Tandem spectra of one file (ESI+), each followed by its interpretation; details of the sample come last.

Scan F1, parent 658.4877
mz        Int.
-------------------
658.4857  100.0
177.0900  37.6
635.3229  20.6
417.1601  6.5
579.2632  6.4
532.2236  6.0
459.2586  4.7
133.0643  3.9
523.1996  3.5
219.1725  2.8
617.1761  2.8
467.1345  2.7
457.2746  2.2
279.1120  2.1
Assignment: No confident match or formula. Eluted at 3.8 min.

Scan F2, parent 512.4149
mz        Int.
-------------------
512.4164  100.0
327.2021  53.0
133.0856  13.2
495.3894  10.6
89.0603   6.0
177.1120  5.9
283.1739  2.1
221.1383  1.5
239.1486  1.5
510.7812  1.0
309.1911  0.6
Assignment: Likely formula C26H54O8 ([M+NH4]+, ion C26H58NO8+). Likely class: Organooxygen compounds. Eluted at 1.7 min.
Peak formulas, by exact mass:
  89.0603 C4H9O2+
  133.0856 C6H13O3+
  177.1120 C8H17O4+
  327.2021 C14H31O8+
  495.3894 C26H55O8+ (loss of NH3)
  512.4164 C26H58NO8+ (precursor)
Chance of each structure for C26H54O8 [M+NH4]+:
  Dodecylheptaglycol, CCCCCCCCCCCCOCCOCCOCCOCCOCCOCCOCCO (18%)
  CCCCCCCCCCC(C)OCCOCCOCCOCCOCCOCCOCCO (in silico) (7%)
  CCCCCCCC(CCCC)OCCOCCOCCOCCOCCOCCOCCO (6%)
  none of these (69%)

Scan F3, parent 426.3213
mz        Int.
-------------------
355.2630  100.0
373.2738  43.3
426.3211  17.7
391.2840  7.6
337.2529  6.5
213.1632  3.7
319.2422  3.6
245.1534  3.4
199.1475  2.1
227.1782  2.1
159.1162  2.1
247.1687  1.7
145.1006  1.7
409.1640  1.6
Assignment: Putatively cholic acid (C24H40O5, [M+NH4]+): CC(CCC(=O)O)C1CCC2C3C(O)CC4CC(O)CCC4(C)C3CC(O)C12C. (Steroids and steroid derivatives). Eluted at 0.5 min.
Peak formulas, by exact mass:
  145.1006 C11H13+
  159.1162 C12H15+
  199.1475 C15H19+
  213.1632 C16H21+
  227.1782 C17H23+
  337.2529 C24H33O+ (loss of H11NO4)
  355.2630 C24H35O2+ (loss of H9NO3)
  373.2738 C24H37O3+ (loss of 2 H2O + NH3)
  391.2840 C24H39O4+ (loss of H2O + NH3)
  426.3211 C24H44NO5+ (precursor)

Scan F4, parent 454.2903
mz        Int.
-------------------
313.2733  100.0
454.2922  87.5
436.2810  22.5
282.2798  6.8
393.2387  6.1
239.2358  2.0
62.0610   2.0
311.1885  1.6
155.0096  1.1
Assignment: [M+H]+ of LPE 16:0, C21H44NO7P (rule-based lipid annotation). Eluted at 1.6 min.
Peak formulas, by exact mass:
  282.2798 C18H36NO+
  313.2733 C19H37O3+
  393.2387 C19H38O6P+ (loss of C2H7NO)
  436.2810 C21H43NO6P+ (loss of H2O)
  454.2922 C21H45NO7P+ (precursor)

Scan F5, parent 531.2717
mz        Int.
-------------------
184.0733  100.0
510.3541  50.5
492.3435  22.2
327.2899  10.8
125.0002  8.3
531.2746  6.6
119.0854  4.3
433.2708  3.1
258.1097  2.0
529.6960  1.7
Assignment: No annotation. Eluted at 2.0 min.

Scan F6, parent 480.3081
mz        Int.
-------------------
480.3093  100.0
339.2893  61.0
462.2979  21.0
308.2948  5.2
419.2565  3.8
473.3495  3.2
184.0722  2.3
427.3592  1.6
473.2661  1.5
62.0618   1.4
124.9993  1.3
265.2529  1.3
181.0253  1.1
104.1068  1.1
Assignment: Level 3: LPE 18:1 | C23H46NO7P | [M+H]+. Double-bond position and branching are not determined. Eluted at 1.9 min.
Peak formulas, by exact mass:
  308.2948 C20H38NO+
  339.2893 C21H39O3+
  419.2565 C21H40O6P+ (loss of C2H7NO)
  462.2979 C23H45NO6P+ (loss of H2O)
  480.3093 C23H47NO7P+ (precursor)

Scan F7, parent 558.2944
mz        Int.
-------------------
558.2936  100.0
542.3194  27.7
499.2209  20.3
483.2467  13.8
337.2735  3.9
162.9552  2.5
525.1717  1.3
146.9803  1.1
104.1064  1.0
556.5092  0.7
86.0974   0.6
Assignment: Unknown. Eluted at 1.2 min.

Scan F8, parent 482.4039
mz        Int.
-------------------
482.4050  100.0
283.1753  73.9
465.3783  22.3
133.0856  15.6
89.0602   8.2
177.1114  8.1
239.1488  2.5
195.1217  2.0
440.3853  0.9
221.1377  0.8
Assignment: Likely formula C25H52O7 ([M+NH4]+, ion C25H56NO7+). Likely class: Organooxygen compounds. Eluted at 2.2 min.
Peak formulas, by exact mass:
  283.1753 C12H27O7+
  465.3783 C25H53O7+ (loss of NH3)
  482.4050 C25H56NO7+ (precursor)
Chance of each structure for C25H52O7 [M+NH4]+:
  CCCCCCCCCCCCCOCCOCCOCCOCCOCCOCCO (22%)
  CCCCCCCCCCCC(C)OCCOCCOCCOCCOCCOCCO (in silico) (10%)
  none of these (68%)

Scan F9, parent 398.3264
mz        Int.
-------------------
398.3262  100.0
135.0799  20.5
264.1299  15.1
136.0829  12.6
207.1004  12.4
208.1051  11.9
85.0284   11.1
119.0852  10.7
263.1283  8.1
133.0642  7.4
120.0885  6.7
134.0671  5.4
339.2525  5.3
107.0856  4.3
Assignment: Level 3: CAR 16:1 | C23H43NO4 | [M+H]+. Double-bond position and branching are not determined. Eluted at 1.1 min.
Peak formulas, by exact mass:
  85.0284 C4H5O2+
  107.0856 C8H11+
  119.0852 C9H11+
  133.0642 C9H9O+
  135.0799 C9H11O+
  207.1004 C12H15O3+
  339.2525 C20H35O4+ (loss of C3H9N)
  398.3262 C23H44NO4+ (precursor)

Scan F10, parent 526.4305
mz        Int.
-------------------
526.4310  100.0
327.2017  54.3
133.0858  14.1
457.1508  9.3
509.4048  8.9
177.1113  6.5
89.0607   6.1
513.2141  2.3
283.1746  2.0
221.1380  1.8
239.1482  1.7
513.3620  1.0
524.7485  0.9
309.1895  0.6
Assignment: Likely formula C27H56O8 ([M+NH4]+, ion C27H60NO8+). Likely class: Organooxygen compounds. Eluted at 2.0 min.
Peak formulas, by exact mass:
  327.2017 C14H31O8+
  509.4048 C27H57O8+ (loss of NH3)
  526.4310 C27H60NO8+ (precursor)

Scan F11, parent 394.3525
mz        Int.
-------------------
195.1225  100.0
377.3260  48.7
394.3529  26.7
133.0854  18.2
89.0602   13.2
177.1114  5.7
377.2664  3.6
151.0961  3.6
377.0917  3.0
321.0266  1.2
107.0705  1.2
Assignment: Likely formula C21H44O5 ([M+NH4]+, ion C21H48NO5+). Likely class: Organooxygen compounds. Eluted at 2.1 min.
Peak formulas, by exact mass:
  195.1225 C8H19O5+
  377.3260 C21H45O5+ (loss of NH3)
  394.3529 C21H48NO5+ (precursor)
Chance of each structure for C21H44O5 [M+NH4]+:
  2-[2-[2-(2-tridecoxyethoxy)ethoxy]ethoxy]ethanol, CCCCCCCCCCCCCOCCOCCOCCOCCO (26%)
  2-[2-[2-[2-(11-methyldodecoxy)ethoxy]ethoxy]ethoxy]ethanol, CC(C)CCCCCCCCCCOCCOCCOCCOCCO (3%)
  none of these (71%)

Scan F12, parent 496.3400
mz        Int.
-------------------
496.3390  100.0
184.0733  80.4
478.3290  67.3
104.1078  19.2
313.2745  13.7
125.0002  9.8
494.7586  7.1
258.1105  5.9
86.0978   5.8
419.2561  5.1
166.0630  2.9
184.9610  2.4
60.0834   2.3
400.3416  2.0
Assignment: Fragments are those of a lysophosphatidylcholine. Mass fits LPC 16:0, C24H50NO7P, as [M+H]+. Eluted at 1.6 min.
Peak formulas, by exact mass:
  104.1078 C5H14NO+
  125.0002 C2H6O4P+
  184.0733 C5H15NO4P+
  258.1105 C8H21NO6P+
  313.2745 C19H37O3+
  419.2561 C21H40O6P+ (loss of C3H11NO)
  478.3290 C24H49NO6P+ (loss of H2O)
  496.3390 C24H51NO7P+ (precursor)

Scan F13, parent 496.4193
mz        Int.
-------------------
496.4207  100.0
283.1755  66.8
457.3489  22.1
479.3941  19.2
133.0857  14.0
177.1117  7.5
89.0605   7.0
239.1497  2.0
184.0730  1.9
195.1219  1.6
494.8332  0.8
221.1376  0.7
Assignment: Likely formula C26H54O7 ([M+NH4]+, ion C26H58NO7+). Likely class: Organooxygen compounds. Eluted at 2.6 min.
Peak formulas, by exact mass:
  283.1755 C12H27O7+
  479.3941 C26H55O7+ (loss of NH3)
  496.4207 C26H58NO7+ (precursor)
Chance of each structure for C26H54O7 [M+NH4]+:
  3,6,9,12,15,18-Hexaoxadotriacontan-1-ol, CCCCCCCCCCCCCCOCCOCCOCCOCCOCCOCCO (30%)
  CCCCCCCCCCCCC(C)OCCOCCOCCOCCOCCOCCO (in silico) (7%)
  none of these (63%)

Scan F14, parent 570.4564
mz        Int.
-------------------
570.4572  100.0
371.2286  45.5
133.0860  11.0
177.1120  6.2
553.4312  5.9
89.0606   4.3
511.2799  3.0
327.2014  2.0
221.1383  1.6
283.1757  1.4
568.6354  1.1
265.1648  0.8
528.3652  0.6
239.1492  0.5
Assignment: Likely formula C29H60O9 ([M+NH4]+, ion C29H64NO9+). Eluted at 1.9 min.
Peak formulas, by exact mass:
  89.0606 C4H9O2+
  133.0860 C6H13O3+
  177.1120 C8H17O4+
  327.2014 C14H31O8+
  371.2286 C16H35O9+
  553.4312 C29H61O9+ (loss of NH3)
  570.4572 C29H64NO9+ (precursor)
Chance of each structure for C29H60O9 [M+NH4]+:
  CCCCCCCCCCCC(C)OCCOCCOCCOCCOCCOCCOCCOCCO (23%)
  CCCCCCCCCCCCCOCCOCCOCCOCCOCCOCCOCCOCCO (6%)
  CCCCCCC(CCCCCC)OCCOCCOCCOCCOCCOCCOCCOCCO (in silico) (3%)
  none of these (68%)

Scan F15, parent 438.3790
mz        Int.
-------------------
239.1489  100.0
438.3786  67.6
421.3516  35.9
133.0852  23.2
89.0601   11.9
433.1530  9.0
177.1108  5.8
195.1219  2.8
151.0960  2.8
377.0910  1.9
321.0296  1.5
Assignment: Likely formula C23H48O6 ([M+NH4]+, ion C23H52NO6+). Likely class: Organooxygen compounds. Eluted at 2.1 min.
Peak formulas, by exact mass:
  239.1489 C10H23O6+
  421.3516 C23H49O6+ (loss of NH3)
  438.3786 C23H52NO6+ (precursor)
Chance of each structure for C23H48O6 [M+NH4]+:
  2-[2-[2-[2-(2-tridecoxyethoxy)ethoxy]ethoxy]ethoxy]ethanol, CCCCCCCCCCCCCOCCOCCOCCOCCOCCO (16%)
  CCCCCCCCCCCC(C)OCCOCCOCCOCCOCCO (in silico) (6%)
  none of these (78%)

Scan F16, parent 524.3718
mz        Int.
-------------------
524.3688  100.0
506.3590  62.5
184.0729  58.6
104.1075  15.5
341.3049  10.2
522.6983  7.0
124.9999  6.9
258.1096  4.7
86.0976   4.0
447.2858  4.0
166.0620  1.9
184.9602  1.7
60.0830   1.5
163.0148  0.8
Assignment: LPC 18:0, C26H54NO7P, [M+H]+; lysophosphatidylcholine by its class-specific fragments. Branching and the place of the chain on the backbone are not determined. Eluted at 2.5 min.
Peak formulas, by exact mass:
  104.1075 C5H14NO+
  124.9999 C2H6O4P+
  184.0729 C5H15NO4P+
  258.1096 C8H21NO6P+
  341.3049 C21H41O3+
  447.2858 C23H44O6P+ (loss of C3H11NO)
  506.3590 C26H53NO6P+ (loss of H2O)
  524.3688 C26H55NO7P+ (precursor)

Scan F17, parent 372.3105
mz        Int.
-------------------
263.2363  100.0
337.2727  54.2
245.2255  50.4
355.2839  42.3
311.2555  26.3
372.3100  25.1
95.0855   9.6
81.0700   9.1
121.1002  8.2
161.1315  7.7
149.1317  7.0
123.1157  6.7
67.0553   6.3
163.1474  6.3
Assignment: Ion formula C21H42NO4+; adduct and structure open. Likely class: Fatty Acyls. Eluted at 2.3 min.
Peak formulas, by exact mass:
  67.0553 C5H7+
  81.0700 C6H9+
  95.0855 C7H11+
  121.1002 C9H13+
  123.1157 C9H15+
  149.1317 C11H17+
  161.1315 C12H17+
  163.1474 C12H19+
  245.2255 C18H29+
  263.2363 C18H31O+
  337.2727 C21H37O3+ (loss of H2O + NH3)
  355.2839 C21H39O4+ (loss of NH3)
  372.3100 C21H42NO4+ (precursor)

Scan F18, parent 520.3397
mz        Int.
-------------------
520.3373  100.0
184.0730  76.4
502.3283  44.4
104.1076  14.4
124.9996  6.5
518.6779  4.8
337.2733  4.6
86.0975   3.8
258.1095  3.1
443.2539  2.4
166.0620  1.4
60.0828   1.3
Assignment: [M+H]+ of LPC 18:2, C26H50NO7P (rule-based lipid annotation). Eluted at 1.3 min.
Peak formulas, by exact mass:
  104.1076 C5H14NO+
  124.9996 C2H6O4P+
  184.0730 C5H15NO4P+
  258.1095 C8H21NO6P+
  337.2733 C21H37O3+
  502.3283 C26H49NO6P+ (loss of H2O)
  520.3373 C26H51NO7P+ (precursor)

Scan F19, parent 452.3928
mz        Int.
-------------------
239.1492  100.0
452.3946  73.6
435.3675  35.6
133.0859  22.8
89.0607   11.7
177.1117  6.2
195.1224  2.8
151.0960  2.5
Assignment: Likely formula C24H50O6 ([M+NH4]+, ion C24H54NO6+). Likely class: Organooxygen compounds. Eluted at 2.5 min.
Peak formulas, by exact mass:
  239.1492 C10H23O6+
  435.3675 C24H51O6+ (loss of NH3)
  452.3946 C24H54NO6+ (precursor)
Chance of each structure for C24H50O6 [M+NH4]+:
  CCCCCCCCCCCCCCOCCOCCOCCOCCOCCO (43%)
  CCCCCCCCCCCCC(C)OCCOCCOCCOCCOCCO (in silico) (5%)
  none of these (52%)

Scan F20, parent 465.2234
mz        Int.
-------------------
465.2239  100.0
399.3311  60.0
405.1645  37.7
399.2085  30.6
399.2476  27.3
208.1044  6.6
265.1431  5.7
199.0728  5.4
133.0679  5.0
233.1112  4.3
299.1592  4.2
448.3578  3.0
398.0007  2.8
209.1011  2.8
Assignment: Not annotated. Eluted at 1.2 min.

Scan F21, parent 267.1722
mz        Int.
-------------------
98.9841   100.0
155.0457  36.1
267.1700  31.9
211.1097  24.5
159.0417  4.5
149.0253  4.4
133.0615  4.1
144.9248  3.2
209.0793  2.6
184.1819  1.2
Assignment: C12H27O4P, seen as [M+H]+; assigned to Tributyl phosphate, CCCCOP(=O)(OCCCC)OCCCC. Likely class: Organic phosphoric acids and derivatives. Eluted at 1.2 min.
Peak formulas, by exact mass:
  98.9841 H4O4P+
  211.1097 C8H20O4P+ (loss of C4H8)
  267.1700 C12H28O4P+ (precursor)
Chance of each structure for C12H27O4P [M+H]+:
  Tributyl phosphate, CCCCOP(=O)(OCCCC)OCCCC (91%)
  none of these (9%)

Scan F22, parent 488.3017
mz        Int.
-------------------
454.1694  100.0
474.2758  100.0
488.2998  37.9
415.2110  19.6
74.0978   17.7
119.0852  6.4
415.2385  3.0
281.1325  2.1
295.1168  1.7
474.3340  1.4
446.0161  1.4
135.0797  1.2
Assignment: Unassigned. Eluted at 0.6 min.

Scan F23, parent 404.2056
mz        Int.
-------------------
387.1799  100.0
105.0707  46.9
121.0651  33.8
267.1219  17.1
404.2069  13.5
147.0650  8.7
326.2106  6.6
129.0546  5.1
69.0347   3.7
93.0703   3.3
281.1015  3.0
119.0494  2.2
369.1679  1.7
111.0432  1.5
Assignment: Likely formula C22H26O6 ([M+NH4]+, ion C22H30NO6+). Eluted at 0.5 min.
Peak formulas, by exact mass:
  105.0707 C8H9+
  121.0651 C8H9O+
  129.0546 C6H9O3+
  147.0650 C6H11O4+
  267.1219 C14H19O5+
  326.2106 C21H28NO2+ (loss of CH2O4)
  387.1799 C22H27O6+ (loss of NH3)
  404.2069 C22H30NO6+ (precursor)
Chance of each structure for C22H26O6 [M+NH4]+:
  Cc1ccc(C2OC3COC(c4ccc(C)cc4)OC3C(C(O)CO)O2)cc1 (47%)
  Cc1cccc(C2OC3COC(c4cccc(C)c4)OC3C(C(O)CO)O2)c1 (6%)
  Cc1ccccc1C1OC2COC(c3ccccc3C)OC2C(C(O)CO)O1 (5%)
  Cc1ccc(C2OCC(C3OC(c4ccc(C)cc4)OC3C(O)CO)O2)cc1 (4%)
  none of these (38%)

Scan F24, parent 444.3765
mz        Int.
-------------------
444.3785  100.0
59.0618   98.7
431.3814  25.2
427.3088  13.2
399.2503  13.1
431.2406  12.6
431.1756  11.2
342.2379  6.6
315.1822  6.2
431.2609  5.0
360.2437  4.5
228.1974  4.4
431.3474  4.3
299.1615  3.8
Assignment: No confident match or formula. Eluted at 3.4 min.

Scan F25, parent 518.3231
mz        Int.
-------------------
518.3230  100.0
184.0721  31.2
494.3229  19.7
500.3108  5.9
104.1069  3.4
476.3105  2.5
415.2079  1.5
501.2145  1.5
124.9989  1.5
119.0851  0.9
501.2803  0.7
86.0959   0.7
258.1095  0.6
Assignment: Fragments are those of a lysophosphatidylcholine. Mass fits LPC 18:3, C26H48NO7P, as [M+H]+. Eluted at 1.1 min.
Peak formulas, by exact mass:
  104.1069 C5H14NO+
  124.9989 C2H6O4P+
  184.0721 C5H15NO4P+
  476.3105 C24H47NO6P+ (loss of C2H2O)
  500.3108 C26H47NO6P+ (loss of H2O)
  518.3230 C26H49NO7P+ (precursor)

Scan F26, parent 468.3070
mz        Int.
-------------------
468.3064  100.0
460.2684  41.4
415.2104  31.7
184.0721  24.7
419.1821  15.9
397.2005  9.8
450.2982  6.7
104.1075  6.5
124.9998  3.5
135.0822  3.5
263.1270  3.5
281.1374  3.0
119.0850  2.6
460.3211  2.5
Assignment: [M+H]+ of LPC 14:0, C22H46NO7P (rule-based lipid annotation). Eluted at 1.1 min.
Peak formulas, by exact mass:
  104.1075 C5H14NO+
  119.0850 C9H11+
  124.9998 C2H6O4P+
  184.0721 C5H15NO4P+
  450.2982 C22H45NO6P+ (loss of H2O)
  468.3064 C22H47NO7P+ (precursor)

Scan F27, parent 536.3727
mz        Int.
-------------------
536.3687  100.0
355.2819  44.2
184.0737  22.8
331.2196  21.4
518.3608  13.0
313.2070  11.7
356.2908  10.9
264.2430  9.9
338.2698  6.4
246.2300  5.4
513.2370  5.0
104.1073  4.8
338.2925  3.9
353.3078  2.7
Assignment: LPC 19:1, C27H54NO7P, [M+H]+; lysophosphatidylcholine by its class-specific fragments. Eluted at 2.2 min.
Peak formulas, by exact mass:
  104.1073 C5H14NO+
  184.0737 C5H15NO4P+
  338.2698 C20H36NO3+
  355.2819 C21H39O4+
  518.3608 C27H53NO6P+ (loss of H2O)
  536.3687 C27H55NO7P+ (precursor)

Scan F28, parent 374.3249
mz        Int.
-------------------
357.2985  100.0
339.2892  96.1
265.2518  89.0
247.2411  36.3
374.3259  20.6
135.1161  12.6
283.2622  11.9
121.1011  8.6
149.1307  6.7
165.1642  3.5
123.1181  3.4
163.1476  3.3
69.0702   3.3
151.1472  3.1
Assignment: Lipid MG 18:1 (C21H40O4, [M+NH4]+); chains and positions are not fixed. Eluted at 3.0 min.
Peak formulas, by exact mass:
  121.1011 C9H13+
  135.1161 C10H15+
  247.2411 C18H31+
  265.2518 C18H33O+
  283.2622 C18H35O2+ (loss of C3H9NO2)
  339.2892 C21H39O3+ (loss of H2O + NH3)
  357.2985 C21H41O4+ (loss of NH3)
  374.3259 C21H44NO4+ (precursor)

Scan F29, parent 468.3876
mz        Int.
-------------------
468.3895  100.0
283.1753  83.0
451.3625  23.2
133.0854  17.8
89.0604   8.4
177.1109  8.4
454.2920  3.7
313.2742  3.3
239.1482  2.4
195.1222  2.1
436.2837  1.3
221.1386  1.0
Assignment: Likely formula C24H50O7 ([M+NH4]+, ion C24H54NO7+). Likely class: Organooxygen compounds. Eluted at 1.6 min.
Peak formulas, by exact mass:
  283.1753 C12H27O7+
  451.3625 C24H51O7+ (loss of NH3)
  468.3895 C24H54NO7+ (precursor)
Chance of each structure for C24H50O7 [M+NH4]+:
  Hexaethylene glycol monododecyl ether, CCCCCCCCCCCCOCCOCCOCCOCCOCCOCCO (45%)
  CCCCCCCCCCC(C)OCCOCCOCCOCCOCCOCCO (in silico) (4%)
  CCCCCCCC(CCCC)OCCOCCOCCOCCOCCOCCO (3%)
  none of these (48%)

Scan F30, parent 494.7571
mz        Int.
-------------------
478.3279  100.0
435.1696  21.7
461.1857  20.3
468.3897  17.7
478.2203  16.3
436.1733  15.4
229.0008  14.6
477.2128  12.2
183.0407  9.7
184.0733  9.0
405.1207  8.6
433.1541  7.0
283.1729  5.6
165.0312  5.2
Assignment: Not annotated. Eluted at 1.7 min.

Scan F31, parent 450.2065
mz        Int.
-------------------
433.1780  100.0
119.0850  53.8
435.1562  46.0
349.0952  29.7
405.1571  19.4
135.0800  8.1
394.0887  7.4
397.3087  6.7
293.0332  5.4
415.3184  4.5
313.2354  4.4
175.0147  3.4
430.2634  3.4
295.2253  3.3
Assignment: Not annotated. Eluted at 1.0 min.

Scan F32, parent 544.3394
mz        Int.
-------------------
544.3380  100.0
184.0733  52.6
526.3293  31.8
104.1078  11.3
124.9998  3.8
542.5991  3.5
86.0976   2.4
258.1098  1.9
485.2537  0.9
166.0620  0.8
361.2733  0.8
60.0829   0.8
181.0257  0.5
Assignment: Fragments are those of a lysophosphatidylcholine. Mass fits LPC 20:4, C28H50NO7P, as [M+H]+. Eluted at 1.4 min.
Peak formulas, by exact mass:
  104.1078 C5H14NO+
  124.9998 C2H6O4P+
  184.0733 C5H15NO4P+
  526.3293 C28H49NO6P+ (loss of H2O)
  544.3380 C28H51NO7P+ (precursor)

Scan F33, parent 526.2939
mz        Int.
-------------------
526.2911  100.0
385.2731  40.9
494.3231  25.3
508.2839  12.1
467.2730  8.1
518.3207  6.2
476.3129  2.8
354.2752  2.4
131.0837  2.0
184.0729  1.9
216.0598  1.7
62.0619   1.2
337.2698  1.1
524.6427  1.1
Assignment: LPE 22:6, C27H44NO7P, [M+H]+; lysophosphatidylethanolamine by its class-specific fragments. Eluted at 1.3 min.
Peak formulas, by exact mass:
  385.2731 C25H37O3+
  508.2839 C27H43NO6P+ (loss of H2O)
  526.2911 C27H45NO7P+ (precursor)

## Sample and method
Organism or sample type: Mus musculus
Preparation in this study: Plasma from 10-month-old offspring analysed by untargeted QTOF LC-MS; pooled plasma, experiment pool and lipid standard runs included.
Treatment: maternal control diet, no BPA
Material: plasma
Time: 10 months
Project: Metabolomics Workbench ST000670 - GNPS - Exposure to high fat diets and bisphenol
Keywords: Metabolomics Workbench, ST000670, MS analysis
